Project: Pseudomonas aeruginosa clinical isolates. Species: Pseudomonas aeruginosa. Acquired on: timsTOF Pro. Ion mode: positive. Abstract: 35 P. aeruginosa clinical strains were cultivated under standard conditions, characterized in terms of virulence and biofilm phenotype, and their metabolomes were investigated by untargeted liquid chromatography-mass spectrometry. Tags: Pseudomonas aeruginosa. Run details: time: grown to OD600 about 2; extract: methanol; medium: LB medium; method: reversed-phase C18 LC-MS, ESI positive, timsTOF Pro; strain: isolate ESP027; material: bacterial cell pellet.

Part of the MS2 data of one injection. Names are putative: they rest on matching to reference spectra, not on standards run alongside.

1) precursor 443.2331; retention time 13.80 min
109.0651:3[C7H9O+] 149.0216:3 171.1028:5[C9H15O3+] 181.1219:2[C11H17O2+] 244.0919:2 264.1241:2 282.0876:4 289.0904:3 310.1261:2 324.1054:2 327.0893:2 329.1066:2 340.0948:3 341.1041:2 342.1607:3 343.1066:2 354.1916:2 355.1094:30 356.1151:6 365.7960:3 369.1228:7 370.1440:3[C24H20NO3+ (loss of C4H11N)] 371.1396:2 383.1368:2 385.1682:6[C25H23NO3+•] 386.1820:3 399.0337:4 399.1697:56[C25H23N2O3+ (loss of C3H8)] 400.1712:11 401.1757:3 409.2988:2 413.1858:5[C26H25N2O3+ (loss of C2H6)] 443.2335:100[C28H31N2O3+ (precursor)]
Best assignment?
The ion is C28H31N2O3+. (p = 1.00)

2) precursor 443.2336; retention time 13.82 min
327.0900:3 341.1063:6[C22H15NO3+•] 342.1087:2 355.1081:34 356.1127:9 369.1243:6 371.1407:5[C23H19N2O3+ (loss of C5H12)] 372.1390:2 385.1674:4 399.1710:56[C25H23N2O3+ (loss of C3H8)] 400.1742:11 413.1872:2 443.2328:100[C28H31N2O3+ (precursor)]
Which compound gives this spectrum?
The ion is C28H31N2O3+. (p = 1.00)

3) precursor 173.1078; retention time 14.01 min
55.0543:7[C4H7+] 86.0955:7 103.0560:3 104.0103:8 109.1011:11 117.0560:7 118.0651:8[C8H8N+ (loss of C3H5N)] 128.0624:3[C10H8+•] 131.0615:3[C8H7N2+ (loss of C3H6)] 131.0724:6[C9H9N+•] 144.0682:12[C9H8N2+•] 144.0811:5[C10H10N+ (loss of CH3N)] 145.0760:7[C9H9N2+ (loss of C2H4)] 171.0962:4 173.1083:100[C11H13N2+ (precursor)]
What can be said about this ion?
The ion is C11H13N2+. (p = 0.93)

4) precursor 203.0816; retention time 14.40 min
77.0388:5[C6H5+] 84.9600:4 92.0490:6 96.9899:4 102.0344:7[C7H4N+] 104.0262:4 115.0555:3 128.0491:3[C9H6N+ (loss of C2H5NO2)] 130.0486:3 130.0662:4[C9H8N+ (loss of C2H3NO2)] 131.0602:3 133.0759:3 135.0569:5 140.0458:4 140.0697:3 155.0603:3[C10H7N2+ (loss of CH4O2)] 156.0682:6 159.0629:4 184.0593:4 185.0716:100[C11H9N2O+ (loss of H2O)] 185.8445:3 186.0745:15 203.0819:43[C11H11N2O2+ (precursor)]
Best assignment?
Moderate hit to Vasicinone, O=c1c2ccccc2nc2n1CCC2O; C11H10N2O2 as [M+H]+. The formula is firmer than the structure.

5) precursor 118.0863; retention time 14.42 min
58.0638:18 72.0808:100[C4H10N+ (loss of CH2O2)] 76.0387:10[C2H6NO2+ (loss of C3H6)] 77.0204:13
What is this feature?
The ion is C5H12NO2+. (p = 1.00)

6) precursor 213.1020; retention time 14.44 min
55.0535:12[C4H7+] 67.0389:9 70.0645:6[C4H8N+] 82.9458:9 110.1039:9 119.0724:11[C8H9N+•] 128.0491:10[C9H6N+ (loss of C4H7NO)] 140.0489:12[C10H6N+ (loss of C3H7NO)] 144.0683:8[C9H8N2+•] 144.0827:12 147.0903:7 152.9449:8 155.0604:10[C10H7N2+ (loss of C3H6O)] 167.0612:9[C11H7N2+ (loss of C2H6O)] 168.0681:7[C11H8N2+•] 169.0479:11 169.0767:49[C11H9N2+ (loss of C2H4O)] 169.9339:6 170.0798:24 173.0715:5[C10H9N2O+ (loss of C3H4)] 195.0751:7 198.0782:36[C12H10N2O+•] 199.0901:9 213.1033:100[C13H13N2O+ (precursor)]
What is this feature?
Likely formula C13H12N2O ([M+H]+, ion C13H13N2O+). (p = 0.93).
Structure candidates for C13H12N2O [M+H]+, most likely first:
- Harmine, COc1ccc2c(c1)[nH]c1c(C)nccc12, p=39%
- 6-Methoxyharman, COc1ccc2[nH]c3c(C)nccc3c2c1, p=13%
- 7-methoxy-1-methyl-2H-pyrido[3,4-b]indole, COc1ccc2c3cc[nH]c(C)c-3nc2c1, p=6%
- not listed, p=42%

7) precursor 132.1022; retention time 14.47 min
62.9300:12 69.0694:21[C5H9+ (loss of CH5NO2)] 86.0964:100[C5H12N+ (loss of CH2O2)] 87.0997:10 88.0164:11 121.9673:5
What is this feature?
Likely formula C6H13NO2 ([M+H]+, ion C6H14NO2+). (p = 0.98).
Structure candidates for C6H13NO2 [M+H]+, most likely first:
- Leucine, CC(C)CC(N)C(=O)O, p=20%
- Isoleucine, CCC(C)C(N)C(=O)O, p=13%
- not listed, p=67%

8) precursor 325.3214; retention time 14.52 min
55.0549:20[C4H7+] 67.0542:20[C5H7+] 69.0699:12[C5H9+] 72.0808:88[C4H10N+] 81.0720:11 85.0629:13 86.1020:14 93.0749:13 95.0839:10 97.1002:14 98.9855:31 105.0697:12[C8H9+] 117.0356:13 120.0435:15 121.0145:13 121.1020:24[C9H13+] 124.0390:12 136.0625:14 147.0769:7 171.1499:13[C9H19N2O+] 190.0338:9 206.1102:8 209.0634:12 266.2479:10[C17H32NO+ (loss of C3H9N)] 280.1431:5 285.1270:6 308.2954:100[C20H38NO+ (loss of NH3)] 309.2943:17 325.3209:19[C20H41N2O+ (precursor)]
Identity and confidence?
Likely formula C20H40N2O ([M+H]+, ion C20H41N2O+). (p = 0.90)

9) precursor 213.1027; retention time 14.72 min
54.9852:7 56.0496:8[C3H6N+] 57.0693:8 61.0382:6 63.0229:6[C5H3+] 65.0373:5 67.9336:5 70.0658:5[C4H8N+] 72.0446:5[C3H6NO+] 74.9308:5 75.0265:14 84.9590:8 89.0368:6 95.0477:4 98.0605:9[C5H8NO+] 103.0540:6[C8H7+] 107.0852:5 115.0545:10[C9H7+ (loss of C4H6N2O)] 121.0783:6 128.0581:5 135.0132:6 140.0532:6 140.9389:7 141.0428:5 142.0570:4 155.0581:5 157.0534:6 167.0719:5 169.0805:10 170.0836:100[C11H10N2+•] 171.0854:12 171.0964:5 174.8991:4 185.1107:6 198.0806:40 213.1055:10
Identity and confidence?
Likely formula C13H12N2O ([M+H]+, ion C13H13N2O+). (p = 0.95).
Structure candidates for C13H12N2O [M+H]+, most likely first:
- Harmine, COc1ccc2c(c1)[nH]c1c(C)nccc12, p=18%
- 6-Methoxyharman, COc1ccc2[nH]c3c(C)nccc3c2c1, p=7%
- 7-methoxy-1-methyl-2H-pyrido[3,4-b]indole, COc1ccc2c3cc[nH]c(C)c-3nc2c1, p=6%
- not listed, p=69%

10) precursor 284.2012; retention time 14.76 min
86.0964:9[C5H12N+] 89.0399:7 103.0549:11[C8H7+] 104.0488:5[C7H6N+] 113.0616:8 122.0491:14 130.0658:5[C9H8N+] 144.0458:6 144.0824:10 145.0540:4 159.0676:45[C10H9NO+•] 172.0764:88[C11H10NO+] 173.0808:22 175.1360:8 184.0753:11[C12H10NO+] 188.9774:6 198.0921:7[C13H12NO+ (loss of C6H14)] 199.1059:8 242.1564:7 284.1997:100[C19H26NO+ (precursor)]
Which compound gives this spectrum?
Likely formula C19H25NO ([M+H]+, ion C19H26NO+). Class: Quinolines and derivatives. (p = 0.92).
Structure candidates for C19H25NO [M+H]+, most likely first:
- CCCCCCCCC=Cc1cc(=O)c2ccccc2[nH]1 (in silico), p=13%
- not listed, p=87%

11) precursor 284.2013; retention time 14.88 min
55.0525:3 58.0297:3[C2H4NO+] 68.0129:4[C3H2NO+] 77.0387:2[C6H5+] 93.0580:2 95.0494:3[C6H7O+] 103.0529:5 109.0992:6 114.9539:3 120.0450:4[C7H6NO+] 126.0476:3 130.0647:17[C9H8N+] 132.0453:4[C8H6NO+] 144.0443:5[C9H6NO+] 145.0520:7[C9H7NO+•] 146.0603:3[C9H8NO+] 158.0606:10[C10H8NO+] 159.0682:53[C10H9NO+•] 160.0740:8 167.0710:3 170.0623:3 170.0971:4[C12H12N+] 172.0759:34[C11H10NO+] 173.0799:7 180.0822:4 183.0688:19 184.0756:10[C12H10NO+] 185.0770:3 186.0964:6 195.0928:3 198.0902:24 199.0949:4 212.1069:4[C14H14NO+ (loss of C5H12)] 213.1118:3 253.1164:3 284.2016:100[C19H26NO+ (precursor)]
What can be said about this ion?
Likely formula C19H25NO ([M+H]+, ion C19H26NO+). (p = 0.95)

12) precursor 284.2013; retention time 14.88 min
55.0545:2[C4H7+] 67.0532:1 69.0309:1 69.0690:1 77.0385:2[C6H5+] 80.9474:2 89.0383:1 93.0578:1 128.0613:1 129.0689:1 130.0646:10[C9H8N+] 131.0707:1 135.1190:1 143.0713:1 144.0461:3 145.0522:3[C9H7NO+•] 154.0631:1 156.0775:2 158.0633:3 159.0682:27[C10H9NO+•] 160.0750:3[C10H10NO+] 168.0795:1 172.0768:8[C11H10NO+] 173.0829:3 183.0681:6 184.0755:6[C12H10NO+] 185.0778:2 186.0904:2 187.0945:1 197.0823:4 198.0914:6[C13H12NO+ (loss of C6H14)] 198.1068:1 199.0953:2 212.1063:1[C14H14NO+ (loss of C5H12)] 226.1233:2[C15H16NO+ (loss of C4H10)] 284.2016:100[C19H26NO+ (precursor)]
What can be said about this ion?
Likely formula C19H25NO ([M+H]+, ion C19H26NO+). (p = 0.95)

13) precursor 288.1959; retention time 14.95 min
57.0666:2 65.0371:1 70.0656:2[C4H8N+] 71.0841:1 75.0215:1 92.0505:1 94.0649:1[C6H8N+] 103.0551:3[C8H7+] 104.0623:1 105.0342:2[C7H5O+] 116.0492:4[C8H6N+] 117.0567:2 120.0441:5[C7H6NO+] 121.0486:1 123.1164:1 128.0488:1[C9H6N+] 130.0649:11[C9H8N+] 142.0647:1 143.0754:2 144.0443:6[C9H6NO+] 144.0820:1 145.0517:2 146.0616:3 158.0600:15[C10H8NO+] 159.0683:26[C10H9NO+•] 160.0730:3 162.0543:5[C9H8NO2+] 167.0718:1 172.0762:11[C11H10NO+] 173.0807:1 183.1515:2 184.0749:3 186.0910:20[C12H12NO+] 187.0934:2 274.1475:2 288.1959:100[C18H26NO2+ (precursor)]
What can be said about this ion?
The ion is C18H26NO2+. (p = 1.00)

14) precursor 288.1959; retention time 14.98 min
57.0699:2 71.0859:1 85.1019:1 90.9760:1 93.0575:1 103.0559:1 104.0490:1[C7H6N+] 116.0508:2 116.0707:1 117.0753:1 120.0442:3[C7H6NO+] 130.0657:6[C9H8N+] 131.0696:1 144.0441:4[C9H6NO+] 145.0516:1 158.0602:9[C10H8NO+] 159.0680:22[C10H9NO+•] 160.0714:3 162.0555:4[C9H8NO2+] 163.0629:1 172.0764:7[C11H10NO+] 173.0827:1 175.0642:2 184.0763:1 186.0916:8[C12H12NO+] 187.0948:1 270.1858:1[C18H24NO+ (loss of H2O)] 288.1961:100[C18H26NO2+ (precursor)]
What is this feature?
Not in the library, but it fragments like a known compound (CCCCCCCCCc1c(C)c(O)c2ccccc2[n+]1[O-]) offset by -14.0157 = -CH2. That gives C18H25NO2 ([M+H]+). The scaffold is a hypothesis.

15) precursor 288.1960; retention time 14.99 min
68.0126:1 110.0714:1 116.0505:1[C8H6N+] 116.0700:1[C5H10NO2+] 120.0441:2[C7H6NO+] 130.0650:6[C9H8N+] 144.0449:3[C9H6NO+] 145.0502:1 146.0600:1 158.0608:7[C10H8NO+] 159.0678:20[C10H9NO+•] 160.0719:2 162.0550:6[C9H8NO2+] 172.0757:6[C11H10NO+] 173.0815:1 175.0637:1 184.0765:1 186.0917:7[C12H12NO+] 187.0933:1 270.1881:1 288.1962:100[C18H26NO2+ (precursor)]
Identity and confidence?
The ion is C18H26NO2+. Class: Quinolines and derivatives. (p = 1.00)

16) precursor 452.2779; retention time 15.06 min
55.0536:13[C4H7+] 57.0706:7[C4H9+] 67.0544:9[C5H7+] 69.0697:22[C5H9+] 71.0853:4 77.0375:4 81.0690:11 84.0892:4 85.1006:10[C6H13+] 86.0969:6 93.0697:14[C7H9+] 95.0860:4[C7H11+] 97.0631:5 97.1034:6 101.0616:5 107.0870:6 111.0793:5 121.1015:8[C9H13+] 135.0567:3 135.1158:4 136.0643:3 146.9457:5 150.1408:4 153.1294:5 184.9864:7 208.0562:3 216.0637:4 219.2088:5 220.2119:6 233.0067:4 272.0320:5 311.2583:100[C19H35O3+] 312.2631:23 313.2699:4 397.4900:5 409.2038:4
What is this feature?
[M+H]+ of LPE 16:1, C21H42NO7P (rule-based lipid annotation).

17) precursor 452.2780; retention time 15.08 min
55.0541:9[C4H7+] 57.0325:4 57.0700:4[C4H9+] 69.0693:11[C5H9+] 81.0694:9[C6H9+] 83.0860:10[C6H11+] 95.0859:7[C7H11+] 97.0654:3 97.1004:7[C7H13+] 109.1010:4 121.1021:5[C9H13+] 135.1172:8[C10H15+] 219.2115:4[C16H27+] 237.2232:6 311.2589:100[C19H35O3+] 312.2619:21
Which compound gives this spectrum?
[M+H]+ of LPE 16:1, C21H42NO7P (rule-based lipid annotation). Double-bond position and branching are not determined.

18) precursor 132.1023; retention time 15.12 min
69.0688:28 73.0277:10[C3H5O2+ (loss of C3H9N)] 77.0382:6 86.0959:100[C5H12N+ (loss of CH2O2)] 87.0997:5
What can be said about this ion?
Likely formula C6H13NO2 ([M+H]+, ion C6H14NO2+). (p = 0.91).
Structure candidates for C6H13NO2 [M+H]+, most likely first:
- Leucine, CC(C)CC(N)C(=O)O, p=30%
- Norleucine, CCCCC(N)C(=O)O, p=4%
- Isoleucine, CCC(C)C(N)C(=O)O, p=4%
- not listed, p=62%
